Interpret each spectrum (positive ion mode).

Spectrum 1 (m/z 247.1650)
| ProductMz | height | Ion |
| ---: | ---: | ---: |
| 247.165 | 9999 | C11H23N2O4+ (precursor) |
| 229.154 | 1549 | C11H21N2O3+ loss of H2O |
| 211.144 | 272 | C11H19N2O2+ loss of 2 H2O |
| 205.155 | 347 | C9H21N2O3+ loss of C2H2O |
| 203.138 | 164 |  |
| 201.125 | 316 |  |
| 187.144 | 508 | C9H19N2O2+ loss of C2H4O2 |
| 184.097 | 257 |  |
| 183.113 | 563 |  |
| 169.133 | 230 | C9H17N2O+ loss of C2H6O3 |
| 154.087 | 161 |  |
| 142.123 | 529 | C8H16NO+ |
| 141.139 | 225 | C8H17N2+ |
| 140.107 | 764 |  |
| 134.064 | 231 |  |
| 133.061 | 352 |  |
| 130.086 | 588 | C6H12NO2+ |
| 126.091 | 215 | C7H12NO+ |
| 124.112 | 1038 | C8H14N+ |
| 87.100 | 304 |  |
| 86.096 | 498 |  |
| 84.081 | 1424 | C5H10N+ |
| 79.913 | 127 |  |
| 72.081 | 154 | C4H10N+ |
-> Level 3: C11H22N2O4 | [M+H]+ | CC(=O)NC(CCCCNCC(C)O)C(=O)O or isomer The spectrum does not separate it from CC(=O)NC(CCCCNC(C)CO)C(=O)O. Retention time: 200 s.

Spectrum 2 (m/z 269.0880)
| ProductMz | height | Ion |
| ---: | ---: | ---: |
| 269.088 | 4311 | C10H13N4O5+ (precursor) |
| 251.150 | 1188 |  |
| 223.155 | 2479 |  |
| 156.077 | 1040 | C6H10N3O2+ |
| 153.041 | 1561 | C5H5N4O2+ |
| 138.066 | 976 | C6H8N3O+ |
| 110.071 | 9999 | C5H8N3+ |
-> Likely formula C10H12N4O5 ([M+H]+, ion C10H13N4O5+). Retention time: 205 s.

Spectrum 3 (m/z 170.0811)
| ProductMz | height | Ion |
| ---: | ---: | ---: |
| 170.081 | 5600 | C8H12NO3+ (precursor) |
| 152.071 | 9999 | C8H10NO2+ loss of H2O |
| 134.060 | 1057 | C8H8NO+ loss of 2 H2O |
-> C8H11NO3, seen as [M+H]+; assigned to pyridoxine, Cc1ncc(CO)c(CO)c1O. Class: Pyridines and derivatives. Retention time: 209 s.
Possible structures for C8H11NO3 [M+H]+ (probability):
pyridoxine, Cc1ncc(CO)c(CO)c1O: 0.90
something else: 0.10

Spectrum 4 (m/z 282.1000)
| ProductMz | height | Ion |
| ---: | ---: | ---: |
| 282.097 | 827 | C10H20NO6S+ (precursor) |
| 264.090 | 5258 | C10H18NO5S+ loss of H2O |
| 246.079 | 9999 | C10H16NO4S+ loss of 2 H2O |
| 228.068 | 1005 | C10H14NO3S+ loss of 3 H2O |
| 218.085 | 2107 | C9H16NO3S+ loss of CH2O2 + H2O |
| 200.074 | 2029 | C9H14NO2S+ loss of CH6O4 |
| 190.071 | 1305 | C7H12NO5+ loss of C3H8OS |
| 182.064 | 1348 | C9H12NOS+ |
| 172.060 | 546 | C7H10NO4+ |
| 154.050 | 479 | C7H8NO3+ |
| 150.059 | 1178 | C5H12NO2S+ |
| 136.039 | 424 | C7H6NO2+ |
| 133.032 | 2241 | C5H9O2S+ |
| 131.058 | 420 |  |
| 104.053 | 853 | C4H10NS+ |
| 81.034 | 1393 | C5H5O+ |
-> Likely formula C10H19NO6S ([M+H]+, ion C10H20NO6S+). Class: Carboxylic acids and derivatives. Retention time: 224 s.
Possible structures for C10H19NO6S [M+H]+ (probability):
CSCCC(NC(=O)C(O)CC(O)CO)C(=O)O (in silico): 0.06
CSCCC(NCC(=O)C(O)C(O)CO)C(=O)O: 0.05
something else: 0.89

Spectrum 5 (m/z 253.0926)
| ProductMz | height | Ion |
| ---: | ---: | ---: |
| 253.093 | 6928 | C10H13N4O4+ (precursor) |
| 242.981 | 4829 |  |
| 224.970 | 1669 |  |
| 208.975 | 1160 |  |
| 183.980 | 850 |  |
| 137.046 | 9999 | C5H5N4O+ |
-> Likely formula C10H12N4O4 ([M+H]+, ion C10H13N4O4+). Retention time: 225 s.
Possible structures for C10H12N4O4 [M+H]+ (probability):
O=c1[nH]cnc2c1ncn2C1COC(CO)C1O: 0.10
Deoxyinosine, O=c1[nH]cnc2c1ncn2C1CC(O)C(CO)O1: 0.04
something else: 0.86

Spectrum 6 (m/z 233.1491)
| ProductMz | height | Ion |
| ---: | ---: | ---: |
| 233.149 | 2842 | C10H21N2O4+ (precursor) |
| 215.139 | 5468 | C10H19N2O3+ loss of H2O |
| 198.113 | 2715 | C10H16NO3+ loss of H2O + NH3 |
| 197.128 | 1334 | C10H17N2O2+ loss of 2 H2O |
| 187.053 | 1084 |  |
| 169.134 | 1114 | C9H17N2O+ loss of CH2O2 + H2O |
| 163.108 | 1686 | C6H15N2O3+ loss of C4H6O |
| 145.097 | 9999 | C6H13N2O2+ loss of C4H8O2 |
| 128.071 | 8857 | C6H10NO2+ |
| 116.107 | 4387 | C6H14NO+ |
| 114.055 | 820 | C5H8NO2+ |
| 100.076 | 1763 | C5H10NO+ |
| 82.065 | 722 | C5H8N+ |
| 71.049 | 657 | C4H7O+ |
-> Composition C10H21N2O4+; not identified further. Class: Carboxylic acids and derivatives. Retention time: 227 s.

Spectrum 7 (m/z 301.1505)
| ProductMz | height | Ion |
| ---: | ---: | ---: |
| 284.124 | 1285 | C12H18N3O5+ loss of NH3 |
| 279.292 | 598 |  |
| 266.066 | 2898 |  |
| 248.055 | 612 |  |
| 241.082 | 850 | C10H13N2O5+ loss of C2H8N2 |
| 238.072 | 706 |  |
| 224.056 | 1675 |  |
| 198.076 | 1037 | C9H12NO4+ |
| 196.061 | 2214 | C9H10NO4+ |
| 186.087 | 4912 | C7H12N3O3+ |
| 169.061 | 3728 | C7H9N2O3+ |
| 158.092 | 600 | C6H12N3O2+ |
| 141.066 | 2480 | C6H9N2O2+ |
| 116.071 | 9999 | C5H10NO2+ |
| 75.055 | 588 | C2H7N2O+ |
| 70.065 | 1084 | C4H8N+ |
-> Likely formula C12H20N4O5 ([M+H]+, ion C12H21N4O5+). Retention time: 227 s.

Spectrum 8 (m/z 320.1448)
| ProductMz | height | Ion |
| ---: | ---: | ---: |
| 221.077 | 1178 | C7H13N2O6+ loss of C5H9NO |
| 187.108 | 3454 | C8H15N2O3+ |
| 165.054 | 414 | C9H9O3+ |
| 159.113 | 9999 | C7H15N2O2+ |
| 156.077 | 5786 | C6H10N3O2+ |
| 110.071 | 1528 | C5H8N3+ |
| 72.081 | 1748 | C4H10N+ |
| 60.045 | 455 | C2H6NO+ |
-> Likely formula C12H21N3O7 ([M+H]+, ion C12H22N3O7+). Retention time: 227 s.
Possible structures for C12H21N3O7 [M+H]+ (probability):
Ser-Val-Asp, CC(C)C(NC(=O)C(N)CO)C(=O)NC(CC(=O)O)C(=O)O: 0.44
something else: 0.56

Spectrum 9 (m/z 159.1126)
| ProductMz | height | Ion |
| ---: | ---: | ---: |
| 159.113 | 5576 | C7H15N2O2+ (precursor) |
| 153.956 | 989 |  |
| 146.961 | 1465 |  |
| 135.945 | 859 |  |
| 131.974 | 402 |  |
| 131.118 | 3000 | C6H15N2O+ loss of CO |
| 128.951 | 1788 |  |
| 125.961 | 467 |  |
| 116.966 | 464 |  |
| 114.091 | 9999 | C6H12NO+ loss of CH3NO |
| 113.964 | 511 |  |
| 113.071 | 1318 | C5H9N2O+ loss of C2H6O |
| 96.081 | 1144 | C6H10N+ loss of CH5NO2 |
| 87.055 | 6020 | C3H7N2O+ loss of C4H8O |
| 86.096 | 1568 | C5H12N+ loss of C2H3NO2 |
| 72.937 | 520 |  |
| 72.081 | 5976 | C4H10N+ loss of C3H5NO2 |
| 70.065 | 1144 | C4H8N+ loss of C3H7NO2 |
| 70.029 | 674 | C3H4NO+ loss of C4H11NO |
| 60.045 | 2505 | C2H6NO+ loss of C5H9NO |
| 55.935 | 2080 |  |
-> Composition C7H15N2O2+; not identified further. Retention time: 229 s.

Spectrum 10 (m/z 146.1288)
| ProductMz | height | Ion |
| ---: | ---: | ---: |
| 146.129 | 916 | C6H16N3O+ (precursor) |
| 129.102 | 3437 | C6H13N2O+ loss of NH3 |
| 128.107 | 491 |  |
| 128.019 | 551 |  |
| 112.076 | 423 |  |
| 101.060 | 1321 |  |
| 87.044 | 493 |  |
| 84.081 | 9999 | C5H10N+ loss of CH6N2O |
| 60.081 | 428 | C3H10N+ loss of C3H6N2O |
-> Likely formula C6H15N3O ([M+H]+, ion C6H16N3O+). Class: Carboxylic acids and derivatives. Retention time: 232 s.
Possible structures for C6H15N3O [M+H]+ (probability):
Lysinamide, NCCCCC(N)C(N)=O: 0.48
something else: 0.52

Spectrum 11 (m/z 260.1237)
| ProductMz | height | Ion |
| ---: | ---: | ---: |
| 260.125 | 1438 | C10H18N3O5+ (precursor) |
| 243.170 | 3017 |  |
| 214.119 | 2839 | C9H16N3O3+ loss of CH2O2 |
| 147.113 | 4130 | C6H15N2O2+ |
| 130.086 | 856 | C6H12NO2+ |
| 129.102 | 4575 | C6H13N2O+ |
| 101.107 | 887 | C5H13N2+ |
| 86.096 | 853 | C5H12N+ |
| 84.081 | 9999 | C5H10N+ |
-> Composition C10H18N3O5+; not identified further. Class: Carboxylic acids and derivatives. Retention time: 232 s.

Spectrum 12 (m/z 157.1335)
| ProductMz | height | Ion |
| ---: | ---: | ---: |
| 157.133 | 9999 | C8H17N2O+ (precursor) |
| 146.997 | 121 |  |
| 139.050 | 1135 |  |
| 129.102 | 750 | C6H13N2O+ loss of C2H4 |
| 116.966 | 167 |  |
| 114.055 | 150 |  |
| 111.092 | 61 | C6H11N2+ loss of C2H6O |
| 111.044 | 55 |  |
| 85.076 | 964 | C4H9N2+ loss of C4H8O |
| 83.049 | 67 | C5H7O+ loss of C3H10N2 |
| 73.065 | 55 | C4H9O+ loss of C4H8N2 |
| 72.081 | 1345 | C4H10N+ loss of C4H7NO |
| 69.070 | 55 | C5H9+ loss of C3H8N2O |
| 56.965 | 290 |  |
| 55.055 | 137 | C4H7+ |
-> Likely formula C8H16N2O ([M+H]+, ion C8H17N2O+). Retention time: 238 s.

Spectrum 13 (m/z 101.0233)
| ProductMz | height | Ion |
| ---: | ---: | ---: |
| 101.023 | 1867 | C4H5O3+ (precursor) |
| 91.039 | 608 |  |
| 83.085 | 2483 |  |
| 73.065 | 1545 |  |
| 73.028 | 9999 | C3H5O2+ loss of CO |
| 59.049 | 550 |  |
| 55.055 | 1821 |  |
| 55.018 | 6186 | C3H3O+ loss of CH2O2 |
-> Composition C4H5O3+; not identified further. Retention time: 239 s.
Possible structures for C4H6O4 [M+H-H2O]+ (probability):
Succinic acid, O=C(O)CCC(=O)O: 0.30
Methylmalonic acid, CC(C(=O)O)C(=O)O: 0.06
something else: 0.64

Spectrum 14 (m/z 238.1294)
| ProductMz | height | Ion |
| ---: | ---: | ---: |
| 238.129 | 9999 | C10H16N5O2+ (precursor) |
| 220.119 | 1750 | C10H14N5O+ loss of H2O |
| 210.134 | 119 | C9H16N5O+ loss of CO |
| 192.124 | 2433 | C9H14N5+ loss of CH2O2 |
| 191.093 | 578 | C9H11N4O+ loss of CH5NO |
| 178.072 | 163 | C7H8N5O+ loss of C3H8O |
| 150.077 | 171 | C6H8N5+ loss of C4H8O2 |
| 138.055 | 228 | C7H8NO2+ |
| 101.059 | 115 | C5H9O2+ |
-> Best formula C10H15N5O2 as [M+H]+; not identified further. Retention time: 251 s.

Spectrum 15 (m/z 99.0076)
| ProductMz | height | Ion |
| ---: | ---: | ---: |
| 99.008 | 9999 | C4H3O3+ (precursor) |
| 97.008 | 452 |  |
| 81.070 | 568 |  |
| 71.049 | 554 |  |
| 71.013 | 8827 | C3H3O2+ loss of CO |
| 69.034 | 372 |  |
| 53.003 | 1232 | C3HO+ loss of CH2O2 |
-> Composition C4H3O3+; not identified further. Retention time: 253 s.
Possible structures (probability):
Fumaric acid, O=C(O)C=CC(=O)O as [M+H-H2O]+: 0.44
3-methylideneoxetane-2,4-dione, C=C1C(=O)OC1=O as [M+H]+: 0.09
something else: 0.47

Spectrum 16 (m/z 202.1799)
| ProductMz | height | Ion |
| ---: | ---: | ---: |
| 202.180 | 9999 | C11H24NO2+ (precursor) |
| 184.109 | 243 |  |
| 146.117 | 90 | C7H16NO2+ loss of C4H8 |
| 123.117 | 101 | C9H15+ loss of C2H9NO2 |
| 102.091 | 1781 | C5H12NO+ |
| 85.065 | 109 | C5H9O+ |
| 84.081 | 104 | C5H10N+ tetrahydropyridinium (piperidine type) |
| 62.060 | 699 | C2H8NO+ |
-> Putatively 4-Hydroxy-1-(2-hydroxyethyl)-2,2,6,6-tetramethylpiperidine (C11H23NO2, [M+H]+): CC1(C)CC(O)CC(C)(C)N1CCO Stereochemistry is not determined. Retention time: 254 s.

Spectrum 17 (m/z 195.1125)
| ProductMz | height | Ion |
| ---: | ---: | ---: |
| 195.112 | 9999 | C10H15N2O2+ (precursor) |
| 190.157 | 316 |  |
| 177.102 | 473 | C10H13N2O+ loss of H2O |
| 161.136 | 315 |  |
| 156.912 | 295 |  |
| 109.076 | 5185 | C6H9N2+ loss of C4H6O2 |
| 89.059 | 347 |  |
| 87.044 | 5732 | C4H7O2+ |
| 86.060 | 474 | C4H8NO+ |
-> Composition C10H15N2O2+; not identified further. Retention time: 255 s.

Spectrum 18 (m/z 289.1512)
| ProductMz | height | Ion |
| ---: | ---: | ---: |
| 272.122 | 409 |  |
| 271.128 | 615 |  |
| 255.096 | 1581 |  |
| 253.116 | 512 |  |
| 214.118 | 2241 | C9H16N3O3+ loss of C2H5NO2 |
| 213.086 | 579 | C9H13N2O4+ loss of C2H8N2O |
| 186.124 | 9999 | C8H16N3O2+ |
| 175.108 | 729 | C7H15N2O3+ |
| 169.097 | 1750 | C8H13N2O2+ |
| 152.070 | 681 | C8H10NO2+ |
| 141.102 | 809 | C7H13N2O+ |
| 130.086 | 941 | C6H12NO2+ |
| 127.086 | 690 | C6H11N2O+ |
| 84.081 | 548 | C5H10N+ |
| 72.081 | 2433 | C4H10N+ |
-> Likely formula C11H20N4O5 ([M+H]+, ion C11H21N4O5+). Retention time: 262 s.
Possible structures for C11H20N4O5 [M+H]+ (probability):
Asn-Val-Gly, CC(C)C(NC(=O)C(N)CC(N)=O)C(=O)NCC(=O)O: 0.17
something else: 0.83

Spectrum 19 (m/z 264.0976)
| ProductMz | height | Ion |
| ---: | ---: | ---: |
| 246.133 | 1849 |  |
| 246.087 | 9999 | C12H12N3O3+ loss of H2O |
| 243.863 | 633 |  |
| 239.096 | 923 |  |
| 238.241 | 602 |  |
| 218.084 | 752 |  |
| 202.097 | 2688 | C11H12N3O+ loss of CH2O3 |
| 200.081 | 1393 | C11H10N3O+ loss of CH2O2 + H2O |
| 197.049 | 859 |  |
| 174.102 | 5995 | C10H12N3+ loss of C2H2O4 |
| 133.032 | 882 |  |
-> Likely formula C12H13N3O4 ([M+H]+, ion C12H14N3O4+). Retention time: 270 s.
Possible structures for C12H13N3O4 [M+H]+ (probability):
O=Cc1ccc(CO)n1C(Cc1cnc[nH]1)C(=O)O (in silico): 0.15
something else: 0.85

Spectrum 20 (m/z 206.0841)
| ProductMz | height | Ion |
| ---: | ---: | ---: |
| 206.082 | 3430 | C8H16NO3S+ (precursor) |
| 160.133 | 1026 |  |
| 160.122 | 593 |  |
| 160.079 | 9999 | C7H14NOS+ loss of CH2O2 |
| 158.117 | 470 | C8H16NO2+ loss of OS |
| 133.032 | 4047 | C5H9O2S+ loss of C3H7NO |
| 116.053 | 1733 | C5H10NS+ loss of C3H6O3 |
| 112.076 | 5541 | C6H10NO+ loss of C2H6O2S |
| 61.011 | 746 | C2H5S+ |
-> Likely formula C8H15NO3S ([M+H]+, ion C8H16NO3S+). Class: Carboxylic acids and derivatives. Retention time: 279 s.

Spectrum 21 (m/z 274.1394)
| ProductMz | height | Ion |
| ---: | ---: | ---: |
| 274.140 | 5161 | C11H20N3O5+ (precursor) |
| 256.129 | 641 | C11H18N3O4+ loss of H2O |
| 238.071 | 992 |  |
| 228.134 | 9999 | C10H18N3O3+ loss of CH2O2 |
| 211.108 | 2329 | C10H15N2O3+ loss of CH5NO2 |
| 210.123 | 1290 | C10H16N3O2+ loss of CH2O2 + H2O |
| 182.081 | 441 | C9H12NO3+ loss of C2H8N2O2 |
| 142.050 | 587 | C6H8NO3+ |
| 141.066 | 729 | C6H9N2O2+ |
| 130.050 | 815 | C5H8NO3+ |
| 116.070 | 404 | C5H10NO2+ |
| 70.065 | 2020 | C4H8N+ |
-> Likely formula C11H19N3O5 ([M+H]+, ion C11H20N3O5+). Class: Carboxylic acids and derivatives. Retention time: 286 s.

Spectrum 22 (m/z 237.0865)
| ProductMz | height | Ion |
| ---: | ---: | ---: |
| 237.087 | 9999 | C11H13N2O4+ (precursor) |
| 220.097 | 297 |  |
| 213.922 | 95 |  |
| 208.097 | 503 |  |
| 191.081 | 767 | C10H11N2O2+ loss of CH2O2 |
| 178.086 | 374 | C10H12NO2+ loss of CHNO2 |
| 175.878 | 85 |  |
| 174.091 | 170 |  |
| 162.091 | 325 | C10H12NO+ loss of CHNO3 |
| 146.085 | 89 |  |
| 146.060 | 1099 | C9H8NO+ loss of C2H5NO3 |
| 142.086 | 127 |  |
| 135.116 | 75 |  |
| 132.080 | 469 | C9H10N+ |
| 130.050 | 567 | C5H8NO3+ |
| 126.055 | 92 | C6H8NO2+ |
| 109.020 | 70 |  |
| 108.044 | 1239 | C6H6NO+ |
| 103.020 | 66 |  |
| 103.010 | 87 |  |
| 96.044 | 97 | C5H6NO+ |
| 84.044 | 220 | C4H6NO+ |
-> Composition C11H13N2O4+; not identified further. Retention time: 291 s.

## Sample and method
Organism or sample type: Homo sapiens
Sample metadata: treatment: omnivore diet; material: stool; method: LC-MS/MS positive, data-dependent MS2 setting IE1; extract: wet
Dataset: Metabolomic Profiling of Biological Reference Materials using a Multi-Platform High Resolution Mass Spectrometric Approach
